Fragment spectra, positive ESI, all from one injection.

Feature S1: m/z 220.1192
41.039:57[C3H5+] 42.034:44[C2H4N+] 43.019:50 55.055:59[C4H7+] 56.014:28[C2H2NO+] 56.021:19 57.071:39[C4H9+] 65.040:28[C5H5+] 67.055:54[C5H7+] 70.030:100[C3H4NO+] 72.046:33 95.049:48[C6H7O+] 96.081:31[C6H10N+] 98.023:20[C4H4NO2+]
Level 3: C9H17NO5 | [M+H]+ | pantothenic acid or isomer | CC(C)(CO)C(O)C(=O)NCCC(=O)O. Retention 2.2 min.

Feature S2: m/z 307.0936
43.018:10[C2H3O+] 67.054:2 77.041:2 87.008:5[C3H3O3+] 91.055:3 97.031:2 103.054:4 130.065:100[C9H8N+] 132.045:49[C8H6NO+] 146.062:2 148.077:2 157.076:29[C10H9N2+] 158.061:41[C10H8NO+] 173.071:2
Ion C14H15N2O6+, likely [M+H]+ of C14H14N2O6; structure open. Retention 2.6 min.
Candidates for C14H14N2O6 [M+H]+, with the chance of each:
O=C(O)CC(=O)NC(CC1C(=O)Nc2ccccc21)C(=O)O (in silico), p=15%
not listed, p=85%

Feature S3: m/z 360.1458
43.018:12[C2H3O+] 70.067:17 77.038:14[C6H5+] 91.055:24[C7H7+] 117.069:18[C9H9+] 121.066:15[C8H9O+] 123.044:68[C7H7O2+] 135.079:17 147.046:19 163.074:40 173.059:29[C11H9O2+] 179.072:13 190.085:14 191.070:100[C11H11O3+]
Composition C19H22NO6+; not identified further. Likely class: Flavonoids. Retention 2.6 min.

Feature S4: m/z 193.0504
41.039:59[C3H5+] 43.018:100[C2H3O+] 53.039:15[C4H5+] 55.054:34 67.019:22 67.055:77 68.997:13[C3HO2+] 77.038:41[C6H5+] 79.055:29[C6H7+] 81.034:29[C5H5O+] 81.070:13 85.030:22 91.018:14 91.055:52[C7H7+]
Composition C10H9O4+; not identified further. Retention 2.7 min.
Candidates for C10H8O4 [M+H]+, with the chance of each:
Noreugenin, Cc1cc(=O)c2c(O)cc(O)cc2o1, p=17%
4,6-dihydroxy-3-methyl-1-benzofuran-2-carbaldehyde, Cc1c(C=O)oc2cc(O)cc(O)c12, p=10%
not listed, p=73%

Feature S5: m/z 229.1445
41.040:40 43.020:38 55.019:41[C3H3O+] 55.056:35 57.034:39[C3H5O+] 65.038:29[C5H5+] 67.055:71[C5H7+] 77.039:52[C6H5+] 79.055:100[C6H7+] 81.071:36[C6H9+] 83.050:20 91.055:95[C7H7+] 105.069:17 107.050:20[C7H7O+]
Composition C12H21O4+; not identified further. Retention 2.9 min.

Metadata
Preparation in this study: Apple peel and flesh extracted together with methanol; reverse-phase C18 LC, Agilent 6545 Q-TOF, positive ESI, iterative data-dependent MS/MS at 20 and 40 eV collision energy.
Method: positive ESI, C18, iterative data-dependent MS/MS, collision energy 40 eV
Run type: pooled QC
Project: Apple Fruit Methanolic Extraction of Metabolites - Data Dependent LC-MSMS
MassIVE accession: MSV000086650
